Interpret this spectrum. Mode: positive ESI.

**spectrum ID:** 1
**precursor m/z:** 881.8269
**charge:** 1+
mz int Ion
67.055 26.9
69.070 41.5
71.086 57.1
81.070 64.5
82.073 13.3
83.086 54.5
84.089 13.5
85.101 38.8
86.105 15.3
91.953 18.8
95.086 72.2 C7H11+
96.089 25.6
97.101 45.4 C7H13+
98.105 14.1
109.102 43.9 C8H13+
111.117 30.0 C8H15+
121.102 16.3 C9H13+
123.117 19.4 C9H15+
124.121 17.0
135.117 18.7 C10H15+
137.133 11.7 C10H17+
149.133 14.9 C11H17+
165.165 11.2 C12H21+
240.240 12.2
265.253 13.9 C18H33O+
266.258 19.0
577.521 23.1 C32H69N2O6+
578.525 54.4
579.529 100.0
580.533 95.7 C36H70NO4+
581.543 62.1
582.545 53.3
599.505 12.2
606.556 44.0
607.558 88.3
608.561 93.8
-> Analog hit: TG 52:0 | [M+NH4]+ | delta +0.9952 | +N -CH. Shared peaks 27, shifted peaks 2. Formula C54H105NO6, [M+NH4]+. Treat the relationship as a lead only. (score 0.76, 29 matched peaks). RT = 21.4 min Collision energy 27.5.

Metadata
Source: Mus musculus
MS platform: Thermo Q Exactive Orbitrap
Medium: linoleic acid-enriched diet
Material: blood plasma
Treatment: vehicle
This injection: diet: LA; sample source: Plasma; chromatography: Reversed phase; Thermo Acclaim C30 (150 x 2.1mm,3um)
Study: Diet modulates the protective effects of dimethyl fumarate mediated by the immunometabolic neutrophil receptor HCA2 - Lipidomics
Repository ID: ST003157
